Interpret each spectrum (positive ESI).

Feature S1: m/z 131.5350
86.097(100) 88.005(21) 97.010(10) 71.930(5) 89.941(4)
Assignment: No annotation. Retention time: 3.8 min.

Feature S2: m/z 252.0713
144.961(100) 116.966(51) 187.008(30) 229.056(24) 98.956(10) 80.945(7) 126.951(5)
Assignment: Not annotated. Retention time: 1.6 min.

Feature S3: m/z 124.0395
124.039(100)(C6H6NO2+ precursor) 96.044(18)(C5H6NO+ (CO lost)) 112.039(12) 68.050(5)(C4H6N+ (C2O2 lost)) 83.060(5)
Assignment: The ion is C6H6NO2+. Retention time: 1.8 min.
Structure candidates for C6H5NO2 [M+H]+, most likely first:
5-hydroxypyridine-2-carbaldehyde, O=Cc1ccc(O)cn1: 0.10
3-hydroxypyridine-2-carbaldehyde, O=Cc1ncccc1O: 0.04
4-oxo-1H-pyridine-2-carbaldehyde, O=Cc1cc(=O)cc[nH]1: 0.04
[1,3]dioxolo[4,5-b]pyridine, c1cnc2c(c1)OCO2: 0.04
not listed: 0.78

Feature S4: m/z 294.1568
97.065(100)(C6H9O+ (C6H15NO6 lost)) 85.029(51)(C4H5O2+) 79.054(37)(C6H7+) 145.050(21)(C6H9O4+ (C6H15NO3 lost)) 127.039(18)(C6H7O3+ (C6H17NO4 lost)) 120.081(16) 276.134(12) 97.028(12)(C5H5O2+ (C7H19NO5 lost)) 84.045(12) 83.060(11)
Assignment: Likely formula C12H20O7 ([M+NH4]+, ion C12H24NO7+). Class: Organooxygen compounds. Retention time: 3.0 min.
Structure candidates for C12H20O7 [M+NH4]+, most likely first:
O=C1CCC(OC2OC(CO)C(O)C(O)C2O)CC1: 0.07
OCC1OC(OC2CC=CCC2O)C(O)C(O)C1O (in silico): 0.06
not listed: 0.87

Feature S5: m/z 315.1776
70.065(100)(C4H8N+) 315.177(83)(C12H23N6O4+ precursor) 272.171(45)(C11H22N5O3+ (HNCO lost)) 116.070(37)(C5H10NO2+ (C7H13N5O2 lost)) 175.119(29)(C6H15N4O2+ (C6H8N2O2 lost)) 203.127(28) 239.102(23) 121.101(20) 139.112(18) 298.151(18)(C12H20N5O4+ (NH3 lost))
Assignment: Likely formula C12H22N6O4 ([M+H]+, ion C12H23N6O4+). Class: Polypeptides. Retention time: 1.2 min.

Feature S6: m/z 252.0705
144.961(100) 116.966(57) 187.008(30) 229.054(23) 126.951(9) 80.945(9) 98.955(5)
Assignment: Not annotated. Retention time: 1.7 min.

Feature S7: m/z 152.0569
152.057(100)(C5H6N5O+ precursor) 135.030(17)(C5H3N4O+ (NH3 lost)) 59.049(6) 110.035(6)(C4H4N3O+ (CH2N2 lost)) 134.060(6) 90.063(3) 77.956(3) 77.961(3) 59.031(2)
Assignment: The ion is C5H6N5O+. Class: Imidazopyrimidines. Retention time: 1.2 min.

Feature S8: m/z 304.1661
72.081(100)(C4H10N+) 188.072(60)(C11H10NO2+ (C5H12N2O lost)) 205.099(53)(C11H13N2O2+ (C5H9NO lost)) 146.061(26)(C9H8NO+ (C7H14N2O2 lost)) 159.093(26)(C10H11N2+ (C6H11NO3 lost)) 304.168(23)(C16H22N3O3+ precursor) 287.140(15)(C16H19N2O3+ (NH3 lost)) 55.055(15)(C4H7+) 132.082(15)(C9H10N+ (C7H12N2O3 lost)) 144.082(11)(C10H10N+ (C6H12N2O3 lost))
Assignment: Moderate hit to Val-trp, CC(C)C(N)C(=O)NC(Cc1c[nH]c2ccccc12)C(=O)O; C16H21N3O3 as [M+H]+. The formula is firmer than the structure. Class: Carboxylic acids and derivatives. Retention time: 3.8 min.

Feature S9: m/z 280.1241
120.012(100)(C3H6NO2S+ (C8H16O3 lost)) 86.097(31)(C5H12N+ (C6H10O5S lost)) 74.007(26)(C2H4NS+) 95.086(25)(C7H11+ (C4H11NO5S lost)) 262.113(18)(C11H20NO4S+ (H2O lost)) 244.102(18)(C11H18NO3S+ (2 H2O lost)) 280.124(14)(C11H22NO5S+ precursor) 216.107(9)(C10H18NO2S+ (CH2O2 + H2O lost)) 149.025(9)(C8H5O3+ (C3H17NO2S lost)) 263.096(8)(C11H19O5S+ (NH3 lost))
Assignment: Likely formula C11H21NO5S ([M+H]+, ion C11H22NO5S+). Class: Carboxylic acids and derivatives. Retention time: 4.0 min.
Structure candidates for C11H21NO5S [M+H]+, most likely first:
CCCCCC(O)C(SCC(N)C(=O)O)C(=O)O (in silico): 0.15
not listed: 0.85

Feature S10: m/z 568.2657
85.029(100)(C4H5O2+) 207.103(85)(C12H15O3+) 71.050(82)(C4H7O+) 165.092(65)(C10H13O2+) 161.097(64)(C11H13O+) 225.114(61)(C12H17O4+) 137.097(39)(C9H13O+) 129.056(35)(C6H9O3+) 111.045(30)(C6H7O2+) 83.050(27)(C5H7O+)
Assignment: Likely formula C24H38O14 ([M+NH4]+, ion C24H42NO14+). Retention time: 4.1 min.

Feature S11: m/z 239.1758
239.176(100)(C13H23N2O2+ precursor) 123.117(70)(C9H15+ (C4H8N2O2 lost)) 166.087(41)(C9H12NO2+ (C4H11N lost)) 81.070(16)(C6H9+ (C7H14N2O2 lost)) 233.918(6) 58.065(6)(C3H8N+ (C10H15NO2 lost)) 226.040(5) 57.070(5)(C4H9+ (C9H14N2O2 lost)) 114.922(5) 95.086(5)(C7H11+ (C6H12N2O2 lost))
Assignment: Likely formula C13H22N2O2 ([M+H]+, ion C13H23N2O2+). Retention time: 2.5 min.
Structure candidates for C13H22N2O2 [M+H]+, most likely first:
1-(2,2,6,6-tetramethylpiperidin-4-yl)pyrrolidine-2,5-dione, CC1(C)CC(N2C(=O)CCC2=O)CC(C)(C)N1: 0.49
1-(2,2,6,6-tetramethylpiperidin-4-yl)pyrrolidine-2,4-dione, CC1(C)CC(N2CC(=O)CC2=O)CC(C)(C)N1: 0.12
3-(2,2,6,6-tetramethylpiperidin-4-yl)pyrrolidine-2,5-dione, CC1(C)CC(C2CC(=O)NC2=O)CC(C)(C)N1: 0.04
not listed: 0.35

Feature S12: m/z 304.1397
107.049(100)(C7H7O+ (C6H15NO6 lost)) 69.070(12)(C5H9+) 226.894(12) 111.117(9)(C8H15+ (C5H7NO7 lost)) 113.060(7)(C6H9O2+ (C7H13NO5 lost)) 208.883(5) 180.889(4) 138.995(4)
Assignment: Likely formula C13H18O7 ([M+NH4]+, ion C13H22NO7+). Class: Organooxygen compounds. Retention time: 3.2 min.
Structure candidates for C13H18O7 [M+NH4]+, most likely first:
Salicin, OCc1ccccc1OC1OC(CO)C(O)C(O)C1O: 0.21
2-hydroxybenzyl beta-d-glucopyranoside, OCC1OC(OCc2ccccc2O)C(O)C(O)C1O: 0.04
Gastrodin, OCc1ccc(OC2OC(CO)C(O)C(O)C2O)cc1: 0.04
not listed: 0.71

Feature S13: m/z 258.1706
58.065(100)(C3H8N+) 258.170(91)(C13H24NO4+ precursor) 123.117(23)(C9H15+ (C4H9NO4 lost)) 81.070(20)(C6H9+ (C7H15NO4 lost)) 67.054(5)(C5H7+ (C8H17NO4 lost)) 84.081(4)(C5H10N+ (C8H14O4 lost)) 57.070(4)(C4H9+)
Assignment: Likely formula C13H23NO4 ([M+H]+, ion C13H24NO4+). Retention time: 3.2 min.
Structure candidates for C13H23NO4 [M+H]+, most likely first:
4-oxo-4-(2,2,6,6-tetramethylpiperidin-4-yl)oxybutanoic acid, CC1(C)CC(OC(=O)CCC(=O)O)CC(C)(C)N1: 0.39
COC(=O)CC(=O)OC1CC(C)(C)NC(C)(C)C1: 0.07
not listed: 0.54

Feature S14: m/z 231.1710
72.081(100)(C4H10N+ (C7H13NO3 lost)) 86.097(48)(C5H12N+ (C6H11NO3 lost)) 231.170(10)(C11H23N2O3+ precursor) 55.055(10)(C4H7+ (C7H16N2O3 lost)) 132.102(6)(C6H14NO2+ (C5H9NO lost)) 185.165(5)(C10H21N2O+ (CH2O2 lost))
Assignment: Likely formula C11H22N2O3 ([M+H]+, ion C11H23N2O3+). Class: Carboxylic acids and derivatives. Retention time: 3.3 min.

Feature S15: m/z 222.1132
222.113(100)(C12H16NO3+ precursor) 119.049(39)(C8H7O+ (C4H9NO2 lost)) 58.065(37)(C3H8N+ (C9H8O3 lost)) 91.055(24)(C7H7+ (C5H9NO3 lost)) 163.039(23)(C9H7O3+ (C3H9N lost)) 178.123(18)(C11H16NO+ (CO2 lost)) 135.044(16)(C8H7O2+ (C4H9NO lost)) 118.041(13) 107.049(10)(C7H7O+ (C5H9NO2 lost)) 153.055(6)(C8H9O3+ (C4H7N lost))
Assignment: The ion is C12H16NO3+. Retention time: 2.9 min.

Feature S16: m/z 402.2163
202.109(100)(C9H16NO4+) 402.216(89)(C19H32NO8+ precursor) 145.051(57)(C6H9O4+) 123.118(32)(C9H15+) 81.071(30)(C6H9+) 84.081(21)(C5H10N+) 102.092(12)(C5H12NO+) 101.024(10)(C4H5O3+) 99.045(10)(C5H7O2+) 162.077(9)(C6H12NO4+)
Assignment: Likely formula C19H31NO8 ([M+H]+, ion C19H32NO8+). Class: Carboxylic acids and derivatives. Retention time: 3.5 min.
Structure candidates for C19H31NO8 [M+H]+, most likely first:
CC1(C)CC(OC(=O)CCC(=O)O)CC(C)(C)N1CCOC(=O)CCC(=O)O (in silico): 0.21
not listed: 0.79

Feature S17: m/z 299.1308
123.045(100)(C7H7O2+ (C11H12O2 lost)) 149.061(18)(C9H9O2+ (C9H10O2 lost)) 299.130(14)(C18H19O4+ precursor) 133.066(11)(C9H9O+ (C9H10O3 lost)) 131.050(6)(C9H7O+ (C9H12O3 lost)) 121.066(5)(C8H9O+ (C10H10O3 lost)) 189.092(4)(C12H13O2+ (C6H6O2 lost))
Assignment: The ion is C18H19O4+. Retention time: 4.1 min.
Structure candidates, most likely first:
2',4'-Dihydroxy-3,7':4,8'-diepoxylign-7-ene, CC=Cc1ccc2c(c1)OC(c1ccc(O)cc1O)C(C)O2 as [M+H]+: 0.33
OCC(Cc1ccc(O)c(O)c1)C(CO)Cc1ccc(O)c(O)c1 as [M+H-2H2O]+: 0.07
not listed: 0.60

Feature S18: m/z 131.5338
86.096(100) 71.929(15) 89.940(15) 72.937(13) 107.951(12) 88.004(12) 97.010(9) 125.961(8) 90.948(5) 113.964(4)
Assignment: No confident match or formula. Retention time: 2.7 min.

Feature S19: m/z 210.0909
167.072(100) 182.095(49)(C13H12N+ (CO lost)) 154.064(19)(C11H8N+ (C3H4O lost)) 149.061(12) 210.091(10)(C14H12NO+ precursor) 121.066(10)(C8H9O+ (C6H3N lost)) 109.066(9) 107.050(7)(C7H7O+ (C7H5N lost)) 139.041(6) 151.077(6)
Assignment: Ion C14H12NO+; neutral C14H11NO, RDBE 10; structure open. Retention time: 4.2 min.

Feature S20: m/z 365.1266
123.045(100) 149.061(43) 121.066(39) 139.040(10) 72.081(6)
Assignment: No confident match or formula. Retention time: 4.1 min.

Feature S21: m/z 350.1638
123.045(100)(C7H7O2+) 205.088(46)(C12H13O3+ (C6H11NO3 lost)) 175.077(27)(C11H11O2+ (C7H13NO4 lost)) 139.040(21)(C7H7O3+) 149.061(19)(C9H9O2+) 161.061(16)(C10H9O2+ (C8H15NO4 lost)) 157.066(14)(C11H9O+ (C7H15NO5 lost)) 129.071(13)(C10H9+) 137.061(13)(C8H9O2+) 297.115(10)(C18H17O4+ (2 H2O + NH3 lost))
Assignment: Likely formula C18H20O6 ([M+NH4]+, ion C18H24NO6+). Retention time: 4.1 min.

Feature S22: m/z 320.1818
173.129(100)(C8H17N2O2+ (C5H9NO4 lost)) 86.096(66)(C5H12N+) 201.124(36)(C9H17N2O3+ (C4H9NO3 lost)) 60.045(20)(C2H6NO+) 128.107(15)(C7H14NO+ (C6H12N2O5 lost)) 87.055(7)(C3H7N2O+) 69.070(7)(C5H9+) 120.066(5)(C4H10NO3+) 302.171(5)(C13H24N3O5+ (H2O lost))
Assignment: Likely formula C13H25N3O6 ([M+H]+, ion C13H26N3O6+). Class: Polypeptides. Retention time: 2.2 min.
Structure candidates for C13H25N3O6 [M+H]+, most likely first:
Ser-Ile-Thr, CCC(C)C(NC(=O)C(N)CO)C(=O)NC(C(=O)O)C(C)O: 0.43
Ser-Leu-Thr, CC(C)CC(NC(=O)C(N)CO)C(=O)NC(C(=O)O)C(C)O: 0.07
not listed: 0.50

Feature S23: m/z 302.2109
72.081(100)(C4H10N+) 143.119(49)(C7H15N2O+ (C7H13NO3 lost)) 171.115(40)(C8H15N2O2+ (C6H13NO2 lost)) 86.097(23)(C5H12N+) 203.141(9)(C9H19N2O3+ (C5H9NO lost)) 132.103(9)(C6H14NO2+ (C8H14N2O2 lost)) 55.055(8)(C4H7+) 157.135(6)(C8H17N2O+ (C6H11NO3 lost)) 263.912(5) 129.915(4)
Assignment: Likely formula C14H27N3O4 ([M+H]+, ion C14H28N3O4+). Retention time: 3.8 min.
Structure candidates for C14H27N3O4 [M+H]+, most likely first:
Ala-Val-Ile, CCC(C)C(NC(=O)C(NC(=O)C(C)N)C(C)C)C(=O)O: 0.17
Ala-Val-Leu, CC(C)CC(NC(=O)C(NC(=O)C(C)N)C(C)C)C(=O)O: 0.12
not listed: 0.71

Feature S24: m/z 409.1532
151.040(100)(C8H7O3+) 137.061(54)(C8H9O2+) 153.056(28)(C8H9O3+) 195.067(25)(C10H11O4+) 125.061(23)(C7H9O2+) 93.034(23)(C6H5O+) 135.045(16)(C8H7O2+) 178.064(15) 149.061(15)(C9H9O2+) 167.072(14)(C9H11O3+)
Assignment: Likely formula C20H24O9 ([M+H]+, ion C20H25O9+). Retention time: 3.7 min.
Structure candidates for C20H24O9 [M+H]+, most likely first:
COc1cc(C(=O)C(CO)Oc2ccc(C(O)C(O)CO)cc2OC)ccc1O (in silico): 0.14
not listed: 0.86

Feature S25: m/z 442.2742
442.273(100)(C25H36N3O4+ precursor) 206.119(90)(C12H16NO2+) 107.050(66)(C7H7O+) 72.081(62)(C4H10N+) 205.135(18)(C12H17N2O+) 149.061(10)(C9H9O2+) 277.194(6) 220.135(6)(C13H18NO2+) 425.246(6)(C25H33N2O4+ (NH3 lost)) 276.209(5)(C16H26N3O+ (C9H10O3 lost))
Assignment: Likely formula C25H35N3O4 ([M+H]+, ion C25H36N3O4+). Class: Phenols. Retention time: 3.9 min.
Structure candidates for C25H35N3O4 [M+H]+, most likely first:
NCCCCN(CCCNC(=O)CCc1ccc(O)cc1)C(=O)CCc1ccc(O)cc1 (in silico): 0.17
O=C(CCc1ccc(O)cc1)NCCCCNCCCNC(=O)CCc1ccc(O)cc1 (in silico): 0.03
not listed: 0.80

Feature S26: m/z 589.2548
135.082(100)(C9H11O+) 263.130(98)(C15H19O4+) 233.119(65)(C14H17O3+) 187.113(53)(C13H15O+) 245.120(32)(C15H17O3+) 215.109(29)(C14H15O2+) 173.098(15)(C12H13O+) 71.050(14)(C4H7O+) 85.029(11)(C4H5O2+) 159.118(10)(C12H15+)
Assignment: The ion is C27H41O14+. Class: Prenol lipids. Retention time: 4.2 min.

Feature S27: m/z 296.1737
99.081(100)(C6H11O+ (C6H15NO6 lost)) 81.071(94)(C6H9+) 85.029(87)(C4H5O2+) 164.095(73) 145.051(36)(C6H9O4+ (C6H17NO3 lost)) 97.029(20)(C5H5O2+ (C7H21NO5 lost)) 127.041(17)(C6H7O3+ (C6H19NO4 lost)) 163.062(15)(C6H11O5+ (C6H15NO2 lost)) 69.034(13)(C4H5O+) 279.146(13)(C12H23O7+ (NH3 lost))
Assignment: Likely formula C12H22O7 ([M+NH4]+, ion C12H26NO7+). Class: Organooxygen compounds. Retention time: 3.3 min.
Structure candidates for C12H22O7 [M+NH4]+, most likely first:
OCC1OC(OC2CCCCC2O)C(O)C(O)C1O (in silico): 0.14
OCC1OC(OC2CCC(O)CC2)C(O)C(O)C1O: 0.10
not listed: 0.76

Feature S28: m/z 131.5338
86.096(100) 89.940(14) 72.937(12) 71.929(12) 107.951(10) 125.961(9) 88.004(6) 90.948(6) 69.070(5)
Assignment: No annotation. Retention time: 2.3 min.

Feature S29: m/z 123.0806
123.080(100)(C8H11O+ precursor) 95.049(25)(C6H7O+ (C2H4 lost)) 81.070(8)(C6H9+ (C2H2O lost)) 67.054(7)(C5H7+ (C3H4O lost)) 79.054(7)(C6H7+ (C2H4O lost)) 96.045(6) 95.086(5)(C7H11+ (CO lost)) 53.039(4)(C4H5+ (C4H6O lost)) 112.039(3) 102.885(3)
Assignment: Likely formula C8H10O ([M+H]+, ion C8H11O+). Retention time: 1.8 min.
Structure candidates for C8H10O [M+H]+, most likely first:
4-Ethylphenol, CCc1ccc(O)cc1: 0.33
2-Ethylphenol, CCc1ccccc1O: 0.05
3-Ethylphenol, CCc1cccc(O)c1: 0.05
not listed: 0.57

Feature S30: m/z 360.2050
102.092(100)(C5H12NO+) 360.204(47)(C17H30NO7+ precursor) 123.118(17)(C9H15+) 81.071(16)(C6H9+) 84.082(12)(C5H10N+) 128.108(5)(C7H14NO+) 62.061(5)(C2H8NO+)
Assignment: Likely formula C17H29NO7 ([M+H]+, ion C17H30NO7+). Retention time: 3.4 min.
Structure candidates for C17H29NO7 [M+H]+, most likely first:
CC1(C)CC(OC(=O)CC(CC(=O)O)C(=O)O)CC(C)(C)N1CCO (in silico): 0.13
not listed: 0.87

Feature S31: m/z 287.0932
195.082(100)(C14H11O+ (C2H4O4 lost)) 269.083(92)(C16H13O4+ (H2O lost)) 223.078(84)(C15H11O2+ (CH2O2 + H2O lost)) 241.087(28)(C15H13O3+ (CH2O2 lost)) 287.092(25)(C16H15O5+ precursor) 211.076(25)(C14H11O2+ (C2H4O3 lost)) 239.072(24)(C15H11O3+ (CH4O2 lost)) 167.087(23)(C13H11+ (C3H4O5 lost)) 251.071(23)(C16H11O3+ (2 H2O lost)) 177.071(18)(C14H9+ (C2H6O5 lost))
Assignment: The ion is C16H15O5+. Retention time: 4.1 min.

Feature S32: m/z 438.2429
147.045(100)(C9H7O2+) 204.104(48)(C12H14NO2+) 438.242(45)(C25H32N3O4+ precursor) 292.204(28) 72.081(25)(C4H10N+) 119.050(21)(C8H7O+) 274.194(6)(C16H24N3O+ (C9H8O3 lost)) 91.055(6) 275.177(6) 203.120(4)(C12H15N2O+)
Assignment: C25H31N3O4, [M+H]+: Dicoumaroyl Spermidine or an isomer (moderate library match). O=C(C=Cc1ccc(O)cc1)NCCCCNCCCNC(=O)C=Cc1ccc(O)cc1. Belongs to Benzenoids / Benzene and substituted derivatives. Retention time: 4.0 min.

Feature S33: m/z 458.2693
458.268(100)(C25H36N3O5+ precursor) 72.081(64)(C4H10N+) 222.114(61)(C12H16NO3+) 123.045(35)(C7H7O2+) 206.119(34)(C12H16NO2+) 107.050(26)(C7H7O+) 165.056(14)(C9H9O3+) 221.130(12) 205.135(7)(C12H17N2O+) 58.066(6)(C3H8N+)
Assignment: Likely formula C25H35N3O5 ([M+H]+, ion C25H36N3O5+). Class: Phenols. Retention time: 3.8 min.
Structure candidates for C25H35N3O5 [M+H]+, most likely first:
NCCCCN(CCCNC(=O)CCc1ccc(O)cc1)C(=O)CCc1ccc(O)c(O)c1 (in silico): 0.10
NCCCCN(CCCNC(=O)CCc1ccc(O)c(O)c1)C(=O)CCc1ccc(O)cc1 (in silico): 0.06
not listed: 0.84

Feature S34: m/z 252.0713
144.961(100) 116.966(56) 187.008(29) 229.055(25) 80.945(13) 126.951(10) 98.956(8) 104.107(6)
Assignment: Unknown. Retention time: 1.6 min.

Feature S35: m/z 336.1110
123.045(100)(C7H7O2+) 137.024(18)(C7H5O3+ (C9H13NO4 lost)) 319.084(12)(C16H15O7+ (NH3 lost)) 101.061(11)(C5H9O2+) 135.045(9)(C8H7O2+) 165.056(8)(C9H9O3+ (C7H9NO4 lost)) 123.081(8)(C8H11O+) 107.050(7)(C7H7O+) 115.076(7)(C6H11O2+) 301.072(7)(C16H13O6+ (H2O + NH3 lost))
Assignment: Likely formula C16H14O7 ([M+NH4]+, ion C16H18NO7+). Retention time: 4.0 min.

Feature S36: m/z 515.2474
70.065(100)(C4H8N+) 302.135(71)(C12H20N3O6+) 72.081(16)(C4H10N+) 127.087(12)(C6H11N2O+) 155.082(9)(C7H11N2O2+) 186.125(8)(C8H16N3O2+)
Assignment: Likely formula C21H34N6O9 ([M+H]+, ion C21H35N6O9+). Class: Carboxylic acids and derivatives. Retention time: 3.1 min.
Structure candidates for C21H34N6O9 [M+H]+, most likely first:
CC(C)C(NC(=O)C(N)CC(N)=O)C(=O)N1CCCC1C(=O)NCC(=O)NC(CCC(=O)O)C(=O)O (in silico): 0.21
not listed: 0.79

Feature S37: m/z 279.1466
149.025(100)(C8H5O3+ (C4H18O4 lost)) 81.071(77)(C6H9+ (C6H14O7 lost)) 85.029(68)(C4H5O2+ (C8H18O5 lost)) 99.081(63)(C6H11O+ (C6H12O6 lost)) 219.059(48) 201.048(37) 145.051(23)(C6H9O4+ (C6H14O3 lost)) 97.029(21)(C5H5O2+ (C7H18O5 lost)) 127.040(11)(C6H7O3+ (C6H16O4 lost)) 69.034(10)(C4H5O+)
Assignment: Likely formula C12H22O7 ([M+H]+, ion C12H23O7+). Class: Organooxygen compounds. Retention time: 3.3 min.
Structure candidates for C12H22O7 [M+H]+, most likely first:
OCC1OC(OC2CCC(O)CC2)C(O)C(O)C1O: 0.14
OCC1OC(OC2CCCCC2O)C(O)C(O)C1O (in silico): 0.09
not listed: 0.77

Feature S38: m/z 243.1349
86.097(100)(C5H12N+ (C6H7NO4 lost)) 84.045(86)(C4H6NO+ (C7H13NO3 lost)) 132.103(53)(C6H14NO2+ (C5H5NO2 lost)) 197.129(51)(C10H17N2O2+ (CH2O2 lost)) 243.134(27)(C11H19N2O4+ precursor) 113.060(14)(C6H9O2+ (C5H10N2O2 lost)) 90.000(6) 88.886(6) 85.071(5)
Assignment: The ion is C11H19N2O4+. Class: Carboxylic acids and derivatives. Retention time: 2.9 min.

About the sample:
Sample origin: Mus musculus
Instrument: Q Exactive
Study: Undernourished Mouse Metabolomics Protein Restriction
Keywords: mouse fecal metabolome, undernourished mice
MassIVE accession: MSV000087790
